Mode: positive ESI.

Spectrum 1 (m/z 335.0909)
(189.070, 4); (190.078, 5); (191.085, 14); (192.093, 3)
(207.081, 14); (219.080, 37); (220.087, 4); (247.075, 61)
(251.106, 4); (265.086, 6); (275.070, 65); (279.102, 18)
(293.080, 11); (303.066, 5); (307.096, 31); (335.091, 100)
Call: Ion formula C20H15O5+; adduct and structure open. Estimated probability 1.00. RT = 332 s.
Assigned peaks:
- 335.091 = C20H15O5+ precursor
- 307.096 = C19H15O4+ loss of CO
- 303.066 = C19H11O4+ loss of CH4O
- 293.080 = C18H13O4+ loss of C2H2O
- 279.102 = C18H15O3+ loss of C2O2
- 275.070 = C18H11O3+ loss of C2H4O2
- 265.086 = C17H13O3+ loss of C3H2O2
- 251.106 = C17H15O2+ loss of C3O3
- 247.075 = C17H11O2+ loss of C3H4O3
- 219.080 = C16H11O+
- 207.081 = C15H11O+
- 191.085 = C15H11+
- 189.070 = C15H9+

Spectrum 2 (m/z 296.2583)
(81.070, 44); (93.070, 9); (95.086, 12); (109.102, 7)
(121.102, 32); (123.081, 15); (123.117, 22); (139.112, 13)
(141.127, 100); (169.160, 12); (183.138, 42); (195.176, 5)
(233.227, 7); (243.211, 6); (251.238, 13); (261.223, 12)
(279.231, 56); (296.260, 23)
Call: Ion formula C18H34NO2+; adduct and structure open. Estimated probability 1.00. RT = 365 s.
Assigned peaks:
- 296.260 = C18H34NO2+ precursor
- 261.223 = C18H29O+ loss of H2O + NH3
- 251.238 = C17H31O+ loss of CH3NO
- 243.211 = C18H27+ loss of 2 H2O + NH3
- 233.227 = C17H29+ loss of CH5NO2
- 183.138 = C11H19O2+
- 169.160 = C11H21O+
- 141.127 = C9H17O+
- 139.112 = C9H15O+
- 123.117 = C9H15+
- 123.081 = C8H11O+
- 121.102 = C9H13+
- 109.102 = C8H13+
- 95.086 = C7H11+
- 93.070 = C7H9+
- 81.070 = C6H9+

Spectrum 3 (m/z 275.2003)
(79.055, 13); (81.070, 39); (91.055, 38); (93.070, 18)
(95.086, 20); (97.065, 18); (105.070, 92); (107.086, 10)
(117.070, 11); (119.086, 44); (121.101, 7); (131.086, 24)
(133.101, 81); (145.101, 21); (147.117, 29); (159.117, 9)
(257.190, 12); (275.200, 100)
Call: Ion formula C18H27O2+; adduct and structure open. Likely class: Fatty Acyls. Estimated probability 1.00. RT = 361 s.
Assigned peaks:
- 275.200 = C18H27O2+ precursor
- 257.190 = C18H25O+ loss of H2O
- 159.117 = C12H15+
- 147.117 = C11H15+
- 145.101 = C11H13+
- 133.101 = C10H13+
- 131.086 = C10H11+
- 121.101 = C9H13+
- 119.086 = C9H11+
- 117.070 = C9H9+
- 107.086 = C8H11+
- 105.070 = C8H9+
- 97.065 = C6H9O+
- 95.086 = C7H11+
- 93.070 = C7H9+
- 91.055 = C7H7+
- 81.070 = C6H9+
- 79.055 = C6H7+

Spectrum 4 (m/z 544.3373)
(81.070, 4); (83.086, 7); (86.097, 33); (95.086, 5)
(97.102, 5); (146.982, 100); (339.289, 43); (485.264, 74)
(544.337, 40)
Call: C26H52NNaO7P+; most likely C26H52NO7P as [M+Na]+. No structure assigned. Likely class: Glycerophospholipids. Estimated probability 0.97. RT = 354 s.
Assigned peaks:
- 544.337 = C26H52NNaO7P+ precursor
- 485.264 = C23H43NaO7P+ loss of C3H9N
- 339.289 = C21H39O3+
- 146.982 = C2H5NaO4P+
- 97.102 = C7H13+
- 95.086 = C7H11+
- 86.097 = C5H12N+
- 83.086 = C6H11+
- 81.070 = C6H9+

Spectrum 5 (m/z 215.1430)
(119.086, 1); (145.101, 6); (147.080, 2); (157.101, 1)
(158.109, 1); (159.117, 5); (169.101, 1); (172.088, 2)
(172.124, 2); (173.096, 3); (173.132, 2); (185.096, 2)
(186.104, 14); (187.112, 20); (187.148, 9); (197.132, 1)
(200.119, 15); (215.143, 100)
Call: Ion formula C15H19O+; adduct and structure open. Estimated probability 1.00. RT = 367 s.
Assigned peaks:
- 215.143 = C15H19O+ precursor
- 200.119 = C14H16O+•
- 197.132 = C15H17+ loss of H2O
- 187.148 = C14H19+ loss of CO
- 187.112 = C13H15O+ loss of C2H4
- 186.104 = C13H14O+•
- 185.096 = C13H13O+ loss of C2H6
- 173.132 = C13H17+ loss of C2H2O
- 173.096 = C12H13O+ loss of C3H6
- 172.124 = C13H16+•
- 172.088 = C12H12O+•
- 169.101 = C13H13+ loss of C2H6O
- 159.117 = C12H15+ loss of C3H4O
- 157.101 = C12H13+ loss of C3H6O
- 147.080 = C10H11O+ loss of C5H8
- 145.101 = C11H13+ loss of C4H6O
- 119.086 = C9H11+ loss of C6H8O

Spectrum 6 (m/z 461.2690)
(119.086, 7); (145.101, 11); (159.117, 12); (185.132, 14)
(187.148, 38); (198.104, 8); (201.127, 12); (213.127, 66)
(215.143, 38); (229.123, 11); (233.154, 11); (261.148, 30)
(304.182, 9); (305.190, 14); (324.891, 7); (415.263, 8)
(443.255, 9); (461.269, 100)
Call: Tentative composition C30H37O4+. Estimated probability 0.86. RT = 363 s.
Assigned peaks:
- 461.269 = C30H37O4+ precursor
- 415.263 = C29H35O2+ loss of CH2O2
- 305.190 = C22H25O+
- 304.182 = C22H24O+•
- 261.148 = C16H21O3+
- 233.154 = C15H21O2+
- 229.123 = C15H17O2+
- 215.143 = C15H19O+
- 213.127 = C15H17O+
- 201.127 = C14H17O+
- 198.104 = C14H14O+•
- 187.148 = C14H19+
- 185.132 = C14H17+
- 159.117 = C12H15+
- 145.101 = C11H13+
- 119.086 = C9H11+

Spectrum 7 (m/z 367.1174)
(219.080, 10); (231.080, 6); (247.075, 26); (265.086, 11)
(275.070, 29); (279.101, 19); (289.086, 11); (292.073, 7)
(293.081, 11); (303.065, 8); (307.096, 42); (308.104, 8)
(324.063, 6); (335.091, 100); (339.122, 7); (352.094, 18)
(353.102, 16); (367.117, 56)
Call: Ion formula C21H19O6+; adduct and structure open. Estimated probability 0.99. RT = 331 s.
Assigned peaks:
- 367.117 = C21H19O6+ precursor
- 353.102 = C20H17O6+ loss of CH2
- 352.094 = C20H16O6+•
- 339.122 = C20H19O5+ loss of CO
- 335.091 = C20H15O5+ loss of CH4O
- 307.096 = C19H15O4+ loss of C2H4O2
- 303.065 = C19H11O4+ loss of C2H8O2
- 293.081 = C18H13O4+ loss of C3H6O2
- 289.086 = C19H13O3+ loss of C2H6O3
- 279.101 = C18H15O3+ loss of C3H4O3
- 275.070 = C18H11O3+ loss of C3H8O3
- 265.086 = C17H13O3+
- 247.075 = C17H11O2+
- 231.080 = C17H11O+
- 219.080 = C16H11O+

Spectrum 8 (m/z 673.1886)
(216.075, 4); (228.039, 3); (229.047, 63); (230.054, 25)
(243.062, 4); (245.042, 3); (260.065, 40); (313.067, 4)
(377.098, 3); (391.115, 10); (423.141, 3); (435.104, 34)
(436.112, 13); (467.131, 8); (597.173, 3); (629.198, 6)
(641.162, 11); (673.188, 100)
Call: C34H34NaO13+; most likely C34H34O13 as [M+Na]+. No structure assigned. Likely class: Benzene and substituted derivatives. Estimated probability 0.93. RT = 338 s.
Assigned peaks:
- 673.188 = C34H34NaO13+ precursor
- 641.162 = C33H30NaO12+ loss of CH4O
- 629.198 = C33H34NaO11+ loss of CO2
- 597.173 = C32H30NaO10+ loss of C2H4O3
- 467.131 = C23H24NaO9+
- 435.104 = C22H20NaO8+
- 423.141 = C22H24NaO7+
- 391.115 = C21H20NaO6+
- 245.042 = C11H10NaO5+
- 243.062 = C12H12NaO4+
- 230.054 = C11H11NaO4+•
- 229.047 = C11H10NaO4+

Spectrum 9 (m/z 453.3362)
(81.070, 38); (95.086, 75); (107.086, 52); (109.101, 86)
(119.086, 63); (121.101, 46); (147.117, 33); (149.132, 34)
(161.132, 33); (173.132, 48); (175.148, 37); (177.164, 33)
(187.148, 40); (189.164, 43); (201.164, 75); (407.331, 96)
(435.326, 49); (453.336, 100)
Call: Ion formula C30H45O3+; adduct and structure open. Likely class: Prenol lipids. Estimated probability 1.00. RT = 334 s.
Assigned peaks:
- 453.336 = C30H45O3+ precursor
- 435.326 = C30H43O2+ loss of H2O
- 407.331 = C29H43O+ loss of CH2O2
- 201.164 = C15H21+
- 189.164 = C14H21+
- 187.148 = C14H19+
- 177.164 = C13H21+
- 175.148 = C13H19+
- 173.132 = C13H17+
- 161.132 = C12H17+
- 149.132 = C11H17+
- 147.117 = C11H15+
- 121.101 = C9H13+
- 119.086 = C9H11+
- 109.101 = C8H13+
- 107.086 = C8H11+
- 95.086 = C7H11+
- 81.070 = C6H9+

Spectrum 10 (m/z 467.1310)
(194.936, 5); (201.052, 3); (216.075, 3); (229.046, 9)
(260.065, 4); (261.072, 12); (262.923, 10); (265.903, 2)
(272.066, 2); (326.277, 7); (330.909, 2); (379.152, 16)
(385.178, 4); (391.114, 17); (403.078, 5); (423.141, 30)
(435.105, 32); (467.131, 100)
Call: No annotation. RT = 330 s

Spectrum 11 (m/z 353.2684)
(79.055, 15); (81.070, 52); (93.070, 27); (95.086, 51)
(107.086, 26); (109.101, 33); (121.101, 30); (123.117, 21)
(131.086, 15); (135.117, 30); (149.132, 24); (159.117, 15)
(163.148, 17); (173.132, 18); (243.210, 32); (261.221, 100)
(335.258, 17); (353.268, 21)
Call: Ion formula C21H37O4+; adduct and structure open. Likely class: Fatty Acyls. Estimated probability 1.00. RT = 336 s.
Assigned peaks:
- 353.268 = C21H37O4+ precursor
- 335.258 = C21H35O3+ loss of H2O
- 261.221 = C18H29O+ loss of C3H8O3
- 243.210 = C18H27+
- 173.132 = C13H17+
- 163.148 = C12H19+
- 159.117 = C12H15+
- 149.132 = C11H17+
- 135.117 = C10H15+
- 131.086 = C10H11+
- 123.117 = C9H15+
- 121.101 = C9H13+
- 109.101 = C8H13+
- 107.086 = C8H11+
- 95.086 = C7H11+
- 93.070 = C7H9+
- 81.070 = C6H9+
- 79.055 = C6H7+

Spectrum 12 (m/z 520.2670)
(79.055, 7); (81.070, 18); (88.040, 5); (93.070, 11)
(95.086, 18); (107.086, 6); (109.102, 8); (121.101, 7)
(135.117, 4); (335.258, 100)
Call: Ion formula C24H43NO9P+; adduct and structure open. Estimated probability 0.99. RT = 365 s.
Assigned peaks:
- 335.258 = C21H35O3+
- 135.117 = C10H15+
- 121.101 = C9H13+
- 109.102 = C8H13+
- 107.086 = C8H11+
- 95.086 = C7H11+
- 93.070 = C7H9+
- 88.040 = C3H6NO2+
- 81.070 = C6H9+
- 79.055 = C6H7+

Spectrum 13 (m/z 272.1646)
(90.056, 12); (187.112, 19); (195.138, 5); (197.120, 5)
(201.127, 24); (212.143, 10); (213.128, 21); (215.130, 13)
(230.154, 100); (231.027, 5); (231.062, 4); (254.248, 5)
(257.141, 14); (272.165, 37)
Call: Ion formula C17H22NO2+; adduct and structure open. Estimated probability 0.99. RT = 359 s.
Assigned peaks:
- 272.165 = C17H22NO2+ precursor
- 257.141 = C16H19NO2+•
- 230.154 = C15H20NO+ loss of C2H2O
- 215.130 = C14H17NO+•
- 213.128 = C15H17O+ loss of C2H5NO
- 201.127 = C14H17O+ loss of C3H5NO
- 195.138 = C12H19O2+ loss of C5H3N
- 187.112 = C13H15O+ loss of C4H7NO
- 90.056 = C3H8NO2+

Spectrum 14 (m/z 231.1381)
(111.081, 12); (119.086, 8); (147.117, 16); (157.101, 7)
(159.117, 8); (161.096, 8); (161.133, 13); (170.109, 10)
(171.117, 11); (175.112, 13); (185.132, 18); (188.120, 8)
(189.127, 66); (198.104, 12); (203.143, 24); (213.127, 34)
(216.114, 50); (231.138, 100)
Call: Ion formula C15H19O2+; adduct and structure open. Estimated probability 1.00. RT = 357 s.
Assigned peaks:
- 231.138 = C15H19O2+ precursor
- 216.114 = C14H16O2+•
- 213.127 = C15H17O+ loss of H2O
- 203.143 = C14H19O+ loss of CO
- 198.104 = C14H14O+•
- 189.127 = C13H17O+ loss of C2H2O
- 188.120 = C13H16O+•
- 185.132 = C14H17+ loss of CH2O2
- 175.112 = C12H15O+ loss of C3H4O
- 171.117 = C13H15+ loss of C2H4O2
- 170.109 = C13H14+•
- 161.133 = C12H17+ loss of C3H2O2
- 161.096 = C11H13O+ loss of C4H6O
- 159.117 = C12H15+ loss of C3H4O2
- 157.101 = C12H13+ loss of C3H6O2
- 147.117 = C11H15+ loss of C4H4O2
- 119.086 = C9H11+
- 111.081 = C7H11O+

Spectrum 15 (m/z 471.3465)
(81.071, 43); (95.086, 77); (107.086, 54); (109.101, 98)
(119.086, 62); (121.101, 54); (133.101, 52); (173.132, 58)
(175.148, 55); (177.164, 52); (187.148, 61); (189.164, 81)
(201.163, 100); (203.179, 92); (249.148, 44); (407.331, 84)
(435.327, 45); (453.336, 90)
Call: Ion formula C30H47O4+; adduct and structure open. Estimated probability 1.00. RT = 334 s.
Assigned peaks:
- 453.336 = C30H45O3+ loss of H2O
- 435.327 = C30H43O2+ loss of 2 H2O
- 407.331 = C29H43O+ loss of CH2O2 + H2O
- 249.148 = C15H21O3+
- 203.179 = C15H23+
- 201.163 = C15H21+
- 189.164 = C14H21+
- 187.148 = C14H19+
- 177.164 = C13H21+
- 175.148 = C13H19+
- 173.132 = C13H17+
- 133.101 = C10H13+
- 121.101 = C9H13+
- 119.086 = C9H11+
- 109.101 = C8H13+
- 107.086 = C8H11+
- 95.086 = C7H11+
- 81.071 = C6H9+

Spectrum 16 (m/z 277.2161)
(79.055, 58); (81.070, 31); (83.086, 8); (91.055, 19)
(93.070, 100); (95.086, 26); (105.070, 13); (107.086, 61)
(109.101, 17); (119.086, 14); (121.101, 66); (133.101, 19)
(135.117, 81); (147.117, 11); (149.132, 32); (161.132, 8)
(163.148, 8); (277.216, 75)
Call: Ion formula C18H29O2+; adduct and structure open. Estimated probability 1.00. RT = 348 s.
Assigned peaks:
- 277.216 = C18H29O2+ precursor
- 163.148 = C12H19+
- 161.132 = C12H17+
- 149.132 = C11H17+
- 147.117 = C11H15+
- 135.117 = C10H15+
- 133.101 = C10H13+
- 121.101 = C9H13+
- 119.086 = C9H11+
- 109.101 = C8H13+
- 107.086 = C8H11+
- 105.070 = C8H9+
- 95.086 = C7H11+
- 93.070 = C7H9+
- 91.055 = C7H7+
- 83.086 = C6H11+
- 81.070 = C6H9+
- 79.055 = C6H7+

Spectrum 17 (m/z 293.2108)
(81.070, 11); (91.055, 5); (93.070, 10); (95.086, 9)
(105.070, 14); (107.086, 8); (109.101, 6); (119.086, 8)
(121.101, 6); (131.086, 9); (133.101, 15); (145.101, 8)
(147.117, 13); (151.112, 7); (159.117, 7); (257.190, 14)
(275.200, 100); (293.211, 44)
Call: C18H29O3+; most likely C18H28O3 as [M+H]+. No structure assigned. Estimated probability 0.84. RT = 338 s.
Assigned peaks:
- 293.211 = C18H29O3+ precursor
- 275.200 = C18H27O2+ loss of H2O
- 257.190 = C18H25O+ loss of 2 H2O
- 159.117 = C12H15+
- 151.112 = C10H15O+
- 147.117 = C11H15+
- 145.101 = C11H13+
- 133.101 = C10H13+
- 131.086 = C10H11+
- 121.101 = C9H13+
- 119.086 = C9H11+
- 109.101 = C8H13+
- 107.086 = C8H11+
- 105.070 = C8H9+
- 95.086 = C7H11+
- 93.070 = C7H9+
- 91.055 = C7H7+
- 81.070 = C6H9+
Chance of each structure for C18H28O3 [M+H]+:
- 10-OPDA, CCC=CCC1C=CC(=O)C1CCCCCCCC(=O)O (0.08)
- 8-[3-oxo-2-[(E)-pent-2-enyl]cyclopenten-1-yl]octanoic acid, CCC=CCC1=C(CCCCCCCC(=O)O)CCC1=O (0.08)
- other (0.84)

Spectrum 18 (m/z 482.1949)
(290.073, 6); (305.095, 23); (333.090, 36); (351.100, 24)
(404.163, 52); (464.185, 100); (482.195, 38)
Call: No annotation. RT = 344 s

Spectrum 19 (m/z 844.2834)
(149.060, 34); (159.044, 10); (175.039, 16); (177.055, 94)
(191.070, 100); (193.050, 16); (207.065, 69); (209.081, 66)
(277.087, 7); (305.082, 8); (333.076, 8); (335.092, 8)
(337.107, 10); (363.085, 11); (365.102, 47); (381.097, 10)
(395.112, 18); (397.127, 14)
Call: Unknown. RT = 339 s

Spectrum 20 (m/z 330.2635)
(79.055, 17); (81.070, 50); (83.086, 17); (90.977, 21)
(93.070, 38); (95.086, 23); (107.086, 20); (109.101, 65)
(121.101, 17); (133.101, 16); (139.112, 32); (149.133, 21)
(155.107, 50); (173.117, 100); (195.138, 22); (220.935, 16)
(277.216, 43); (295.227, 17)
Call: C18H36NO4+; most likely C18H32O4 as [M+NH4]+. No structure assigned. Estimated probability 0.95. RT = 330 s.
Assigned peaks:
- 295.227 = C18H31O3+ loss of H2O + NH3
- 277.216 = C18H29O2+ loss of 2 H2O + NH3
- 173.117 = C9H17O3+
- 155.107 = C9H15O2+
- 149.133 = C11H17+
- 139.112 = C9H15O+
- 133.101 = C10H13+
- 121.101 = C9H13+
- 109.101 = C8H13+
- 107.086 = C8H11+
- 95.086 = C7H11+
- 93.070 = C7H9+
- 83.086 = C6H11+
- 81.070 = C6H9+
- 79.055 = C6H7+

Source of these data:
Sample origin: Stachytarpheta cayennensis
Acquired on: Q Exactive
Extract: methanol-water (4:1)
Latitude and longitude as deposited: 21.63 N, 158.04 W
Method: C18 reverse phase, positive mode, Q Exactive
Material: plant
Project: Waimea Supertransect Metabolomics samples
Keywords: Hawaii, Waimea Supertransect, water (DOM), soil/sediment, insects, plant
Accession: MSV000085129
